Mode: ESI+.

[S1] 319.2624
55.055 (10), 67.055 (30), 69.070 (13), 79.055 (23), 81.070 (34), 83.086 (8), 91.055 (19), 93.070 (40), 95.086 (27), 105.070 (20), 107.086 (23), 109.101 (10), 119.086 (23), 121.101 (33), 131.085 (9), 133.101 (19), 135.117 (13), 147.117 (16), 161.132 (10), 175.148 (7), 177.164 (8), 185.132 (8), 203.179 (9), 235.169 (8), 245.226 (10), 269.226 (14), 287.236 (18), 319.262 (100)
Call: Composition C21H35O2+; not identified further. Eluted at 3.5 min.
Peak formulas, by exact mass: 319.262 C21H35O2+ precursor; 287.236 C20H31O+ (CH4O lost); 269.226 C20H29+ (CH6O2 lost); 245.226 C18H29+ (C3H6O2 lost); 235.169 C15H23O2+ (C6H12 lost); 203.179 C15H23+ (C6H12O2 lost); 177.164 C13H21+ (C8H14O2 lost); 175.148 C13H19+ (C8H16O2 lost); 161.132 C12H17+ (C9H18O2 lost); 147.117 C11H15+ (C10H20O2 lost); 135.117 C10H15+ (C11H20O2 lost); 133.101 C10H13+ (C11H22O2 lost); 131.085 C10H11+ (C11H24O2 lost); 121.101 C9H13+ (C12H22O2 lost); 119.086 C9H11+; 109.101 C8H13+; 107.086 C8H11+; 105.070 C8H9+; 95.086 C7H11+; 93.070 C7H9+; 91.055 C7H7+; 83.086 C6H11+; 81.070 C6H9+; 79.055 C6H7+; 69.070 C5H9+; 67.055 C5H7+; 55.055 C4H7+

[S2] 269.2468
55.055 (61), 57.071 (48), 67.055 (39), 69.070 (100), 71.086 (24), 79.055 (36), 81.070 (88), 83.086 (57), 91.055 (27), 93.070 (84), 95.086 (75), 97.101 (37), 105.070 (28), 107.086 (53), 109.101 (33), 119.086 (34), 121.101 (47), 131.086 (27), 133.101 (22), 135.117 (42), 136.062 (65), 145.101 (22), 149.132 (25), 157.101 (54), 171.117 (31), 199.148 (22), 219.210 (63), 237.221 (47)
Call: Composition C17H33O2+; not identified further. Eluted at 3.5 min.
Peak formulas, by exact mass: 237.221 C16H29O+ (CH4O lost); 219.210 C16H27+ (CH6O2 lost); 135.117 C10H15+ (C7H18O2 lost); 133.101 C10H13+ (C7H20O2 lost); 121.101 C9H13+ (C8H20O2 lost); 119.086 C9H11+ (C8H22O2 lost); 109.101 C8H13+ (C9H20O2 lost); 107.086 C8H11+ (C9H22O2 lost); 105.070 C8H9+ (C9H24O2 lost); 97.101 C7H13+ (C10H20O2 lost); 95.086 C7H11+ (C10H22O2 lost); 93.070 C7H9+ (C10H24O2 lost); 91.055 C7H7+ (C10H26O2 lost); 83.086 C6H11+ (C11H22O2 lost); 81.070 C6H9+ (C11H24O2 lost); 79.055 C6H7+ (C11H26O2 lost); 71.086 C5H11+ (C12H22O2 lost); 69.070 C5H9+; 67.055 C5H7+; 57.071 C4H9+; 55.055 C4H7+

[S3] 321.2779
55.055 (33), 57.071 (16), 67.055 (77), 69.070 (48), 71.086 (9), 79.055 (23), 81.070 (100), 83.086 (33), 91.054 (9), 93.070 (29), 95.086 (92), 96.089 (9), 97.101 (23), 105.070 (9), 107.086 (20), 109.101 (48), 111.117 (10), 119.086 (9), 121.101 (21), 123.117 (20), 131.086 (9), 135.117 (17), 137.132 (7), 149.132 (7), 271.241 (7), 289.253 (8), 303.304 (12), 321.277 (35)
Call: Composition C21H37O2+; not identified further. Eluted at 3.6 min.
Peak formulas, by exact mass: 321.277 C21H37O2+ precursor; 289.253 C20H33O+ (CH4O lost); 271.241 C20H31+ (CH6O2 lost); 149.132 C11H17+ (C10H20O2 lost); 137.132 C10H17+ (C11H20O2 lost); 135.117 C10H15+ (C11H22O2 lost); 131.086 C10H11+ (C11H26O2 lost); 123.117 C9H15+ (C12H22O2 lost); 121.101 C9H13+; 119.086 C9H11+; 111.117 C8H15+; 109.101 C8H13+; 107.086 C8H11+; 105.070 C8H9+; 97.101 C7H13+; 95.086 C7H11+; 93.070 C7H9+; 91.054 C7H7+; 83.086 C6H11+; 81.070 C6H9+; 79.055 C6H7+; 71.086 C5H11+; 69.070 C5H9+; 67.055 C5H7+; 57.071 C4H9+; 55.055 C4H7+

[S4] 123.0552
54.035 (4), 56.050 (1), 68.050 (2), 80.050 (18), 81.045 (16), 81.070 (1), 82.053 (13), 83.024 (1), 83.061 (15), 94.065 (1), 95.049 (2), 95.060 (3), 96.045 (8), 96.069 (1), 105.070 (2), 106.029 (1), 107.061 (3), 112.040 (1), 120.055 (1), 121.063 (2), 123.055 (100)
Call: C6H7N2O+; most likely C6H6N2O as [M+H]+. No structure assigned. Eluted at 3.9 min.
Peak formulas, by exact mass: 123.055 C6H7N2O+ precursor; 96.045 C5H6NO+ (HCN lost); 95.060 C5H7N2+ (CO lost); 81.045 C4H5N2+ (C2H2O lost); 80.050 C5H6N+ (HNCO lost); 68.050 C4H6N+ (C2HNO lost); 54.035 C3H4N+ (C3H3NO lost)
Candidates for C6H6N2O [M+H]+, with the chance of each: 0.27 Nicotinamide, NC(=O)c1cccnc1; 0.05 Isonicotinamide, NC(=O)c1ccncc1; 0.68 other

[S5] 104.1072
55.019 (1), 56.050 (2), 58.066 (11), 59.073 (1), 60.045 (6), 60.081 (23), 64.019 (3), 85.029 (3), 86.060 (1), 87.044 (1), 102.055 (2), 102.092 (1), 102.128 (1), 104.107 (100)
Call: C5H14NO, seen as [M]+; assigned to Choline, C[N+](C)(C)CCO. Likely class: Organonitrogen compounds. Eluted at 4.3 min.
Peak formulas, by exact mass: 104.107 C5H14NO+ precursor; 60.081 C3H10N+ protonated trimethylamine; 60.045 C2H6NO+ (C3H8 lost); 58.066 C3H8N+ dimethyliminium; 56.050 C3H6N+ (C2H8O lost)
Candidates for C5H14NO [M]+, with the chance of each: 0.91 Choline, C[N+](C)(C)CCO; 0.09 other

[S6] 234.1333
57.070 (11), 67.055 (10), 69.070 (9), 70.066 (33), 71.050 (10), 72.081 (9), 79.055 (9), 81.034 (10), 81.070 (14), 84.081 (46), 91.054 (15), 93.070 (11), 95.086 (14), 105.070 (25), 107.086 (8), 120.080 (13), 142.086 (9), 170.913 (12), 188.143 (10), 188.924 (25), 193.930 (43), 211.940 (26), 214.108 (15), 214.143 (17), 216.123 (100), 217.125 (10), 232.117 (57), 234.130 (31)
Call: Best ion formula, uncertain: C10H20NO5+. Eluted at 5.7 min.
Peak formulas, by exact mass: 216.123 C10H18NO4+ (H2O lost); 142.086 C7H12NO2+ (C3H8O3 lost); 120.080 C8H10N+ (C2H10O5 lost); 107.086 C8H11+ (C2H9NO5 lost); 105.070 C8H9+ (C2H11NO5 lost); 95.086 C7H11+ (C3H9NO5 lost); 93.070 C7H9+ (C3H11NO5 lost); 91.054 C7H7+ (C3H13NO5 lost); 84.081 C5H10N+ (C5H10O5 lost); 81.070 C6H9+ (C4H11NO5 lost); 81.034 C5H5O+ (C5H15NO4 lost); 79.055 C6H7+ (C4H13NO5 lost); 72.081 C4H10N+ (C6H10O5 lost); 71.050 C4H7O+ (C6H13NO4 lost); 70.066 C4H8N+ (C6H12O5 lost); 69.070 C5H9+ (C5H11NO5 lost); 67.055 C5H7+ (C5H13NO5 lost); 57.070 C4H9+ (C6H11NO5 lost)
Candidates for C10H19NO5 [M+H]+, with the chance of each: 0.11 OCC1OC(O)C(N2CCCC2)C(O)C1O (in silico); 0.89 other

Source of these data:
Species: Mus musculus
MS platform: Q Exactive Plus
Strain: C3H/HeJ
Method: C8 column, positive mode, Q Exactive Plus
Health: healthy
Time: 17 days after infection
Treatment: uninfected, no treatment
Material: liver
Dataset: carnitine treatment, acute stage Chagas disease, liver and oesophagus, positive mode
